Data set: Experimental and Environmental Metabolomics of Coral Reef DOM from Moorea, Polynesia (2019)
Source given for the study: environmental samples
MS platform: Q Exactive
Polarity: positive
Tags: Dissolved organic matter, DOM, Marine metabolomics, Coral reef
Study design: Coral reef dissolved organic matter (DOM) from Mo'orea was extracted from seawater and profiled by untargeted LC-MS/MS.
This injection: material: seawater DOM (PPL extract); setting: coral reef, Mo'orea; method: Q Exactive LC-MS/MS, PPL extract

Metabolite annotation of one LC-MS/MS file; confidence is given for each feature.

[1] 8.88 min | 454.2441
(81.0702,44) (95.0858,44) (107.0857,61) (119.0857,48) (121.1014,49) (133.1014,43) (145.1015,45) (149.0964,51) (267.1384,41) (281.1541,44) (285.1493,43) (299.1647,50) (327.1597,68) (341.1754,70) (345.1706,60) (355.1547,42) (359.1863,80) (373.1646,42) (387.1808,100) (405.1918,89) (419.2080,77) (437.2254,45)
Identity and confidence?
Likely formula C23H32O8 ([M+NH4]+, ion C23H36NO8+).
Annotated peaks: 419.2080: C23H31O7+ (H2O + NH3 lost); 405.1918: C22H29O7+ (CH7NO lost); 387.1808: C22H27O6+ (CH9NO2 lost); 373.1646: C21H25O6+ (C2H11NO2 lost); 359.1863: C21H27O5+ (C2H9NO3 lost); 355.1547: C21H23O5+ (C2H13NO3 lost); 345.1706: C20H25O5+; 341.1754: C21H25O4+; 327.1597: C20H23O4+; 149.0964: C10H13O+; 145.1015: C11H13+; 133.1014: C10H13+; 121.1014: C9H13+; 119.0857: C9H11+; 107.0857: C8H11+; 95.0858: C7H11+; 81.0702: C6H9+

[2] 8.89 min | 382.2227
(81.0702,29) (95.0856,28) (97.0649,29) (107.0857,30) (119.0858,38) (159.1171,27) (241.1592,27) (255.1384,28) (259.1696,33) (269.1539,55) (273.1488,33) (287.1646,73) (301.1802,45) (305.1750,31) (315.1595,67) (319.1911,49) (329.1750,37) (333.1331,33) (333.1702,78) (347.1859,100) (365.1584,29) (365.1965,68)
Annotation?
Likely formula C20H28O6 ([M+NH4]+, ion C20H32NO6+).
Annotated peaks: 365.1965: C20H29O6+ (NH3 lost); 347.1859: C20H27O5+ (H2O + NH3 lost); 333.1702: C19H25O5+ (CH7NO lost); 329.1750: C20H25O4+ (2 H2O + NH3 lost); 319.1911: C19H27O4+ (CH5NO2 lost); 315.1595: C19H23O4+ (CH9NO2 lost); 305.1750: C18H25O4+ (C2H7NO2 lost); 301.1802: C19H25O3+ (CH7NO3 lost); 287.1646: C18H23O3+ (C2H9NO3 lost); 273.1488: C17H21O3+; 269.1539: C18H21O2+; 259.1696: C17H23O2+; 255.1384: C17H19O2+; 241.1592: C17H21O+; 159.1171: C12H15+; 119.0858: C9H11+; 107.0857: C8H11+; 97.0649: C6H9O+; 95.0856: C7H11+; 81.0702: C6H9+

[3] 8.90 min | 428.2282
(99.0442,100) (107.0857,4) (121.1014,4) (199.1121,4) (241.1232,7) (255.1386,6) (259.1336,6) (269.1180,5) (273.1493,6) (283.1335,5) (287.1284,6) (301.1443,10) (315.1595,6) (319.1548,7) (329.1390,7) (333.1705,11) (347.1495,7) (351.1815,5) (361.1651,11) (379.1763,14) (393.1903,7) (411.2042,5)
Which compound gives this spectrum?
Likely formula C21H30O8 ([M+NH4]+, ion C21H34NO8+).
Annotated peaks: 393.1903: C21H29O7+ (H2O + NH3 lost); 379.1763: C20H27O7+ (CH7NO lost); 361.1651: C20H25O6+ (CH9NO2 lost); 351.1815: C19H27O6+ (C2H7NO2 lost); 347.1495: C19H23O6+ (C2H11NO2 lost); 333.1705: C19H25O5+ (C2H9NO3 lost); 329.1390: C19H21O5+ (C2H13NO3 lost); 319.1548: C18H23O5+; 315.1595: C19H23O4+; 301.1443: C18H21O4+; 283.1335: C18H19O3+; 199.1121: C14H15O+; 121.1014: C9H13+; 107.0857: C8H11+; 99.0442: C5H7O2+

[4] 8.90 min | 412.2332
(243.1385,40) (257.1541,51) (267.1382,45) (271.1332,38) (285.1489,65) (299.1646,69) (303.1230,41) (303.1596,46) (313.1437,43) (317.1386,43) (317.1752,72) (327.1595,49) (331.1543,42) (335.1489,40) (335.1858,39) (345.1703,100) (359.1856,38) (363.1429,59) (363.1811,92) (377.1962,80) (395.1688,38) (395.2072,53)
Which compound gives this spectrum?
Likely formula C21H30O7 ([M+NH4]+, ion C21H34NO7+).
Annotated peaks: 395.2072: C21H31O7+ (NH3 lost); 377.1962: C21H29O6+ (H2O + NH3 lost); 363.1811: C20H27O6+ (CH7NO lost); 359.1856: C21H27O5+ (2 H2O + NH3 lost); 345.1703: C20H25O5+ (CH9NO2 lost); 335.1858: C19H27O5+ (C2H7NO2 lost); 335.1489: C18H23O6+ (C3H11NO lost); 331.1543: C19H23O5+ (C2H11NO2 lost); 327.1595: C20H23O4+ (CH11NO3 lost); 317.1752: C19H25O4+ (C2H9NO3 lost); 317.1386: C18H21O5+ (C3H13NO2 lost); 313.1437: C19H21O4+ (C2H13NO3 lost); 303.1596: C18H23O4+; 299.1646: C19H23O3+; 285.1489: C18H21O3+; 267.1382: C18H19O2+

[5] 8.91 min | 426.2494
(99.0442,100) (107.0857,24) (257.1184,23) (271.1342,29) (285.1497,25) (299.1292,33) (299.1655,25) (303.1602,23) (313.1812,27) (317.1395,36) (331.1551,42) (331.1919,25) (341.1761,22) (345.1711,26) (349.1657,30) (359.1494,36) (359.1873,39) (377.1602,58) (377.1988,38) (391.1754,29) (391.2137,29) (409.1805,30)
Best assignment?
Likely formula C22H32O7 ([M+NH4]+, ion C22H36NO7+).
Annotated peaks: 349.1657: C19H25O6+ (C3H11NO lost); 345.1711: C20H25O5+ (C2H11NO2 lost); 341.1761: C21H25O4+ (CH11NO3 lost); 331.1551: C19H23O5+ (C3H13NO2 lost); 313.1812: C20H25O3+; 299.1655: C19H23O3+; 107.0857: C8H11+; 99.0442: C5H7O2+

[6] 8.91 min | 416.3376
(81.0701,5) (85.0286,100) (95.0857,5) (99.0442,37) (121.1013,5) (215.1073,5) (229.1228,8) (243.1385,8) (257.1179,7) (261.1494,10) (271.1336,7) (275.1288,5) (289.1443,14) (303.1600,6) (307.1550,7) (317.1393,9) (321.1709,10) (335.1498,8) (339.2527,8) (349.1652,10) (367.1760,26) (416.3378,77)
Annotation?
Composition C23H46NO5+; not identified further.
Annotated peaks: 416.3378: C23H46NO5+ (precursor); 339.2527: C20H35O4+ (C3H11NO lost); 121.1013: C9H13+; 99.0442: C5H7O2+; 95.0857: C7H11+; 85.0286: C4H5O2+; 81.0701: C6H9+

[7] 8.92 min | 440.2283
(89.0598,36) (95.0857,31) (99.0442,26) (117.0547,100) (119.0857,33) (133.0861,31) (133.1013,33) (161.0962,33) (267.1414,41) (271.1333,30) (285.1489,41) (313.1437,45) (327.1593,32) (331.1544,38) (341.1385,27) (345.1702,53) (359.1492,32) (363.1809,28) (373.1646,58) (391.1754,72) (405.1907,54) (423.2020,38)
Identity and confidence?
Likely formula C22H30O8 ([M+NH4]+, ion C22H34NO8+).
Annotated peaks: 423.2020: C22H31O8+ (NH3 lost); 405.1907: C22H29O7+ (H2O + NH3 lost); 391.1754: C21H27O7+ (CH7NO lost); 373.1646: C21H25O6+ (CH9NO2 lost); 363.1809: C20H27O6+ (C2H7NO2 lost); 359.1492: C20H23O6+ (C2H11NO2 lost); 345.1702: C20H25O5+ (C2H9NO3 lost); 341.1385: C20H21O5+ (C2H13NO3 lost); 331.1544: C19H23O5+; 327.1593: C20H23O4+; 313.1437: C19H21O4+; 161.0962: C11H13O+; 133.1013: C10H13+; 133.0861: C6H13O3+; 119.0857: C9H11+; 117.0547: C5H9O3+; 99.0442: C5H7O2+; 95.0857: C7H11+; 89.0598: C4H9O2+

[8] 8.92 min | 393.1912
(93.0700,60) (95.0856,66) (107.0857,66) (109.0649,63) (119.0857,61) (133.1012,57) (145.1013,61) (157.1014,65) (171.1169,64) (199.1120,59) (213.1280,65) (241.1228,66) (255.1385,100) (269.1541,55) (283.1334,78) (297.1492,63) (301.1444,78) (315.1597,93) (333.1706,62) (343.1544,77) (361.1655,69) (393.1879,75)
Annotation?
Not annotated.

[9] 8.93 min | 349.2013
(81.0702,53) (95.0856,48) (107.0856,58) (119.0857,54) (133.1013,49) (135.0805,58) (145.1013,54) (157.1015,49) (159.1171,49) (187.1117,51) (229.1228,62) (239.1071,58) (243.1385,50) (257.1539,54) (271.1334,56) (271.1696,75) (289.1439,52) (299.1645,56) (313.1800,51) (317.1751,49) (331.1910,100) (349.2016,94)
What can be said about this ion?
Composition C20H29O5+; not identified further.
Annotated peaks: 349.2016: C20H29O5+ (precursor); 331.1910: C20H27O4+ (H2O lost); 317.1751: C19H25O4+ (CH4O lost); 313.1800: C20H25O3+ (2 H2O lost); 299.1645: C19H23O3+ (CH6O2 lost); 289.1439: C17H21O4+ (C3H8O lost); 271.1696: C18H23O2+ (C2H6O3 lost); 271.1334: C17H19O3+ (C3H10O2 lost); 257.1539: C17H21O2+ (C3H8O3 lost); 243.1385: C16H19O2+; 229.1228: C15H17O2+; 187.1117: C13H15O+; 159.1171: C12H15+; 157.1015: C12H13+; 145.1013: C11H13+; 135.0805: C9H11O+; 133.1013: C10H13+; 119.0857: C9H11+; 107.0856: C8H11+; 95.0856: C7H11+; 81.0702: C6H9+

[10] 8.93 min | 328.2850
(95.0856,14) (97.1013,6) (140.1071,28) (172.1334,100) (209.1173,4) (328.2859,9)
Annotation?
Composition C19H38NO3+; not identified further.
Annotated peaks: 328.2859: C19H38NO3+ (precursor); 172.1334: C9H18NO2+; 140.1071: C8H14NO+; 97.1013: C7H13+; 95.0856: C7H11+

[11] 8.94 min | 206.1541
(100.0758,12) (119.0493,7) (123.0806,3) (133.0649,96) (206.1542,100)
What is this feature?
Likely formula C13H19NO ([M+H]+, ion C13H20NO+).
Annotated peaks: 206.1542: C13H20NO+ (precursor); 133.0649: C9H9O+ (C4H11N lost); 119.0493: C8H7O+ (C5H13N lost); 100.0758: C5H10NO+

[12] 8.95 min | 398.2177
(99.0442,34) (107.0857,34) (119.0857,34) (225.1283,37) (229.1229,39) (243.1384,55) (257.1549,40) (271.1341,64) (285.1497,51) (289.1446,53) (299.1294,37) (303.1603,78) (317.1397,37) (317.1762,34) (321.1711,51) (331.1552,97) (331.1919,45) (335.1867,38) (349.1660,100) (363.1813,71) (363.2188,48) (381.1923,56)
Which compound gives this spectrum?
Likely formula C20H28O7 ([M+NH4]+, ion C20H32NO7+).
Annotated peaks: 381.1923: C20H29O7+ (NH3 lost); 363.1813: C20H27O6+ (H2O + NH3 lost); 349.1660: C19H25O6+ (CH7NO lost); 335.1867: C19H27O5+ (CH5NO2 lost); 331.1552: C19H23O5+ (CH9NO2 lost); 321.1711: C18H25O5+ (C2H7NO2 lost); 317.1762: C19H25O4+ (CH7NO3 lost); 317.1397: C18H21O5+ (C2H11NO2 lost); 303.1603: C18H23O4+ (C2H9NO3 lost); 289.1446: C17H21O4+; 285.1497: C18H21O3+; 271.1341: C17H19O3+; 257.1549: C17H21O2+; 119.0857: C9H11+; 107.0857: C8H11+; 99.0442: C5H7O2+

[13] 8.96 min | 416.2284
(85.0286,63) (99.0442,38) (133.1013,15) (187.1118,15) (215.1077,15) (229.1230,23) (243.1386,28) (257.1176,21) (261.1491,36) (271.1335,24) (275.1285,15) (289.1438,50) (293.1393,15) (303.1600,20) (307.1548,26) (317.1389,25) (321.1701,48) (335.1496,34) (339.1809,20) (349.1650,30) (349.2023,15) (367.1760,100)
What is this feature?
Likely formula C20H30O8 ([M+NH4]+, ion C20H34NO8+).
Annotated peaks: 367.1760: C19H27O7+ (CH7NO lost); 349.1650: C19H25O6+ (CH9NO2 lost); 339.1809: C18H27O6+ (C2H7NO2 lost); 335.1496: C18H23O6+ (C2H11NO2 lost); 321.1701: C18H25O5+ (C2H9NO3 lost); 317.1389: C18H21O5+ (C2H13NO3 lost); 307.1548: C17H23O5+; 303.1600: C18H23O4+; 289.1438: C17H21O4+; 271.1335: C17H19O3+; 215.1077: C14H15O2+; 187.1118: C13H15O+; 133.1013: C10H13+; 99.0442: C5H7O2+; 85.0286: C4H5O2+

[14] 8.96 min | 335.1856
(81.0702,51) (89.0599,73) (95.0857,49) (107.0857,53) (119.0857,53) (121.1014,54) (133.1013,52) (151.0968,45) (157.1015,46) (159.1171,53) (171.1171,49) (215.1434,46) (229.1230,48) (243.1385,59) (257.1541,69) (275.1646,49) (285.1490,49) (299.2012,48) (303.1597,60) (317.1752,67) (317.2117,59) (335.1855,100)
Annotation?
Composition C19H27O5+; not identified further.
Annotated peaks: 335.1855: C19H27O5+ (precursor); 317.1752: C19H25O4+ (H2O lost); 303.1597: C18H23O4+ (CH4O lost); 285.1490: C18H21O3+ (CH6O2 lost); 275.1646: C17H23O3+ (C2H4O2 lost); 257.1541: C17H21O2+ (C2H6O3 lost); 243.1385: C16H19O2+ (C3H8O3 lost); 229.1230: C15H17O2+; 215.1434: C15H19O+; 171.1171: C13H15+; 159.1171: C12H15+; 157.1015: C12H13+; 151.0968: C6H15O4+; 133.1013: C10H13+; 121.1014: C9H13+; 119.0857: C9H11+; 107.0857: C8H11+; 95.0857: C7H11+; 81.0702: C6H9+

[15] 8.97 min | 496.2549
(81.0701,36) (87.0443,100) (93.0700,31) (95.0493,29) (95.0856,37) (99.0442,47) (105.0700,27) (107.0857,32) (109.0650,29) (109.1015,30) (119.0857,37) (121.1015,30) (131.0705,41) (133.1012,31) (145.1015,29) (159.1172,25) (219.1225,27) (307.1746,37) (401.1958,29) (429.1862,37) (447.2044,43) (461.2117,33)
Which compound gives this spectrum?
Likely formula C25H34O9 ([M+NH4]+, ion C25H38NO9+).
Annotated peaks: 401.1958: C23H29O6+ (C2H9NO3 lost); 307.1746: C14H27O7+; 219.1225: C10H19O5+; 159.1172: C12H15+; 145.1015: C11H13+; 133.1012: C10H13+; 131.0705: C6H11O3+; 121.1015: C9H13+; 119.0857: C9H11+; 109.1015: C8H13+; 109.0650: C7H9O+; 107.0857: C8H11+; 105.0700: C8H9+; 99.0442: C5H7O2+; 95.0856: C7H11+; 95.0493: C6H7O+; 93.0700: C7H9+; 87.0443: C4H7O2+; 81.0701: C6H9+

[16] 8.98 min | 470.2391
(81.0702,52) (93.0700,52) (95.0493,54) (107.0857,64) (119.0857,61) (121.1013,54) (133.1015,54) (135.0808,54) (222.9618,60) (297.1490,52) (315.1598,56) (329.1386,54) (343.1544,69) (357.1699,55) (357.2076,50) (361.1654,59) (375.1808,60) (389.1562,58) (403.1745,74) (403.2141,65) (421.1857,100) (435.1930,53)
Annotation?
Likely formula C23H32O9 ([M+NH4]+, ion C23H36NO9+).
Annotated peaks: 421.1857: C22H29O8+ (CH7NO lost); 403.1745: C22H27O7+ (CH9NO2 lost); 375.1808: C21H27O6+ (C2H9NO3 lost); 361.1654: C20H25O6+; 357.2076: C22H29O4+; 357.1699: C21H25O5+; 343.1544: C20H23O5+; 135.0808: C9H11O+; 133.1015: C10H13+; 121.1013: C9H13+; 119.0857: C9H11+; 107.0857: C8H11+; 95.0493: C6H7O+; 93.0700: C7H9+; 81.0702: C6H9+

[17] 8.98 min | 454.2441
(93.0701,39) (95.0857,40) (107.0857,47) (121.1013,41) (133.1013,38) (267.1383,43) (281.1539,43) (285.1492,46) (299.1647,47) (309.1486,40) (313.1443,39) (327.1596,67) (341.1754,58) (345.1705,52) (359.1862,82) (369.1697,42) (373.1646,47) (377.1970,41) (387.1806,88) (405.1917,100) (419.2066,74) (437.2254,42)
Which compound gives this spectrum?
Likely formula C23H32O8 ([M+NH4]+, ion C23H36NO8+).
Annotated peaks: 419.2066: C23H31O7+ (H2O + NH3 lost); 405.1917: C22H29O7+ (CH7NO lost); 387.1806: C22H27O6+ (CH9NO2 lost); 377.1970: C21H29O6+ (C2H7NO2 lost); 373.1646: C21H25O6+ (C2H11NO2 lost); 369.1697: C22H25O5+ (CH11NO3 lost); 359.1862: C21H27O5+ (C2H9NO3 lost); 345.1705: C20H25O5+; 341.1754: C21H25O4+; 327.1596: C20H23O4+; 309.1486: C20H21O3+; 133.1013: C10H13+; 121.1013: C9H13+; 107.0857: C8H11+; 95.0857: C7H11+; 93.0701: C7H9+

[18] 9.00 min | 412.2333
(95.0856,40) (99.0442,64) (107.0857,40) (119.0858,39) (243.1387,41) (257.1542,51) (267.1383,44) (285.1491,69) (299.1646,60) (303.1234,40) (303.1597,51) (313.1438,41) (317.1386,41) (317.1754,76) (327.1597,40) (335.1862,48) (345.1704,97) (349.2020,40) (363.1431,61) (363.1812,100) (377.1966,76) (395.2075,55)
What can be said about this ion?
Likely formula C21H30O7 ([M+NH4]+, ion C21H34NO7+).
Annotated peaks: 395.2075: C21H31O7+ (NH3 lost); 377.1966: C21H29O6+ (H2O + NH3 lost); 363.1812: C20H27O6+ (CH7NO lost); 349.2020: C20H29O5+ (CH5NO2 lost); 345.1704: C20H25O5+ (CH9NO2 lost); 335.1862: C19H27O5+ (C2H7NO2 lost); 327.1597: C20H23O4+ (CH11NO3 lost); 317.1754: C19H25O4+ (C2H9NO3 lost); 317.1386: C18H21O5+ (C3H13NO2 lost); 313.1438: C19H21O4+ (C2H13NO3 lost); 303.1597: C18H23O4+; 299.1646: C19H23O3+; 285.1491: C18H21O3+; 267.1383: C18H19O2+; 119.0858: C9H11+; 107.0857: C8H11+; 99.0442: C5H7O2+; 95.0856: C7H11+

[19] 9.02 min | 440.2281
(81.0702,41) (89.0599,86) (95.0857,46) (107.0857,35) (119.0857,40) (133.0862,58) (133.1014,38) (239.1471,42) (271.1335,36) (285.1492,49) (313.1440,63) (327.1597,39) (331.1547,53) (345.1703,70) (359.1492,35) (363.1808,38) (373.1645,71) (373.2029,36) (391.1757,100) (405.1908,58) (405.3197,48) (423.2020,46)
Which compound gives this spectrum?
Likely formula C22H30O8 ([M+NH4]+, ion C22H34NO8+).
Annotated peaks: 423.2020: C22H31O8+ (NH3 lost); 405.1908: C22H29O7+ (H2O + NH3 lost); 391.1757: C21H27O7+ (CH7NO lost); 373.1645: C21H25O6+ (CH9NO2 lost); 363.1808: C20H27O6+ (C2H7NO2 lost); 359.1492: C20H23O6+ (C2H11NO2 lost); 345.1703: C20H25O5+ (C2H9NO3 lost); 331.1547: C19H23O5+; 327.1597: C20H23O4+; 313.1440: C19H21O4+; 133.1014: C10H13+; 133.0862: C6H13O3+; 119.0857: C9H11+; 107.0857: C8H11+; 95.0857: C7H11+; 89.0599: C4H9O2+; 81.0702: C6H9+

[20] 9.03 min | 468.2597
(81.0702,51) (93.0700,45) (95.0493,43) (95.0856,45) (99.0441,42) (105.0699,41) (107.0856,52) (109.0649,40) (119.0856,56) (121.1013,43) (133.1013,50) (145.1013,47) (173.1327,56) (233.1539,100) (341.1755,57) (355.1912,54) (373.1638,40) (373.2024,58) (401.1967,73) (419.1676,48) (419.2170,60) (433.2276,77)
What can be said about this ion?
Likely formula C24H34O8 ([M+NH4]+, ion C24H38NO8+).
Annotated peaks: 401.1967: C23H29O6+ (CH9NO2 lost); 373.2024: C22H29O5+ (C2H9NO3 lost); 355.1912: C22H27O4+; 341.1755: C21H25O4+; 233.1539: C15H21O2+; 173.1327: C13H17+; 145.1013: C11H13+; 133.1013: C10H13+; 121.1013: C9H13+; 119.0856: C9H11+; 109.0649: C7H9O+; 107.0856: C8H11+; 105.0699: C8H9+; 99.0441: C5H7O2+; 95.0856: C7H11+; 95.0493: C6H7O+; 93.0700: C7H9+; 81.0702: C6H9+

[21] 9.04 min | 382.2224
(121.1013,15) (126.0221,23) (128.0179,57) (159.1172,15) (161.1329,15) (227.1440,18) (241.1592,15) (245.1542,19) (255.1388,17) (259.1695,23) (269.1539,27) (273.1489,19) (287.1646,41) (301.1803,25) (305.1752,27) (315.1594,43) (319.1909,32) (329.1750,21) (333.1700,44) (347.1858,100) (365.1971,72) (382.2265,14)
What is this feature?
Likely formula C20H28O6 ([M+NH4]+, ion C20H32NO6+).
Annotated peaks: 382.2265: C20H32NO6+ (precursor); 365.1971: C20H29O6+ (NH3 lost); 347.1858: C20H27O5+ (H2O + NH3 lost); 333.1700: C19H25O5+ (CH7NO lost); 329.1750: C20H25O4+ (2 H2O + NH3 lost); 319.1909: C19H27O4+ (CH5NO2 lost); 315.1594: C19H23O4+ (CH9NO2 lost); 305.1752: C18H25O4+ (C2H7NO2 lost); 301.1803: C19H25O3+ (CH7NO3 lost); 287.1646: C18H23O3+ (C2H9NO3 lost); 273.1489: C17H21O3+; 269.1539: C18H21O2+; 259.1695: C17H23O2+; 255.1388: C17H19O2+; 245.1542: C16H21O2+; 241.1592: C17H21O+; 161.1329: C12H17+; 159.1172: C12H15+; 121.1013: C9H13+

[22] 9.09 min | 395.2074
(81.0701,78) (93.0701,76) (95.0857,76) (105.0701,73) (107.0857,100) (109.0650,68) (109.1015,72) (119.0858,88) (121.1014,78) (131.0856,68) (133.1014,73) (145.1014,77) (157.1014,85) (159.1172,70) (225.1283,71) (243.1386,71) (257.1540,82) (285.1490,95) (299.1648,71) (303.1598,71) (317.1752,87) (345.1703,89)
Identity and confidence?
Not annotated.

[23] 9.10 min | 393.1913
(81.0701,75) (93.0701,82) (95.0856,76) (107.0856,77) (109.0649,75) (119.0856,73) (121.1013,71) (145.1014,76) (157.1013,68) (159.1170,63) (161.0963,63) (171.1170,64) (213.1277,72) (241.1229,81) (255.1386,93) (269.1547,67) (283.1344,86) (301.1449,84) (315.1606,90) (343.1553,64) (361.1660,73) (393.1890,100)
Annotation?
Composition C21H29O7+; not identified further.
Annotated peaks: 393.1890: C21H29O7+ (precursor); 361.1660: C20H25O6+ (CH4O lost); 343.1553: C20H23O5+ (CH6O2 lost); 269.1547: C18H21O2+; 255.1386: C17H19O2+; 241.1229: C16H17O2+; 213.1277: C15H17O+; 171.1170: C13H15+; 161.0963: C11H13O+; 159.1170: C12H15+; 157.1013: C12H13+; 145.1014: C11H13+; 121.1013: C9H13+; 119.0856: C9H11+; 109.0649: C7H9O+; 107.0856: C8H11+; 95.0856: C7H11+; 93.0701: C7H9+; 81.0701: C6H9+

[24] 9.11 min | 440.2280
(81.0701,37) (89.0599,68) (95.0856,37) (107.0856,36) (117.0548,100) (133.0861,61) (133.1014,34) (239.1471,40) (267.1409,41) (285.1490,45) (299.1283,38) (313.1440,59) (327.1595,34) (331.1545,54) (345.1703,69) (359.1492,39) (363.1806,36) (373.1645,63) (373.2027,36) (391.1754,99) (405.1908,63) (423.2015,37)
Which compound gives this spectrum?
Likely formula C22H30O8 ([M+NH4]+, ion C22H34NO8+).
Annotated peaks: 423.2015: C22H31O8+ (NH3 lost); 405.1908: C22H29O7+ (H2O + NH3 lost); 391.1754: C21H27O7+ (CH7NO lost); 373.1645: C21H25O6+ (CH9NO2 lost); 363.1806: C20H27O6+ (C2H7NO2 lost); 359.1492: C20H23O6+ (C2H11NO2 lost); 345.1703: C20H25O5+ (C2H9NO3 lost); 331.1545: C19H23O5+; 327.1595: C20H23O4+; 313.1440: C19H21O4+; 133.1014: C10H13+; 133.0861: C6H13O3+; 117.0548: C5H9O3+; 107.0856: C8H11+; 95.0856: C7H11+; 89.0599: C4H9O2+; 81.0701: C6H9+

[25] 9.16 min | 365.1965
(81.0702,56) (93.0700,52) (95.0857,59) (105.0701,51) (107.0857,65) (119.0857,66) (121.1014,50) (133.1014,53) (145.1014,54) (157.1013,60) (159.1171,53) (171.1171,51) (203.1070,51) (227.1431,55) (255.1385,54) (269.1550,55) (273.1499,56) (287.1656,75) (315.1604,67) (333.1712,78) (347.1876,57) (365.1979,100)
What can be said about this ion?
Composition C20H29O6+; not identified further.
Annotated peaks: 365.1979: C20H29O6+ (precursor); 333.1712: C19H25O5+ (CH4O lost); 315.1604: C19H23O4+ (CH6O2 lost); 287.1656: C18H23O3+ (C2H6O3 lost); 273.1499: C17H21O3+ (C3H8O3 lost); 269.1550: C18H21O2+ (C2H8O4 lost); 255.1385: C17H19O2+; 227.1431: C16H19O+; 203.1070: C13H15O2+; 171.1171: C13H15+; 159.1171: C12H15+; 157.1013: C12H13+; 145.1014: C11H13+; 133.1014: C10H13+; 121.1014: C9H13+; 119.0857: C9H11+; 107.0857: C8H11+; 105.0701: C8H9+; 95.0857: C7H11+; 93.0700: C7H9+; 81.0702: C6H9+
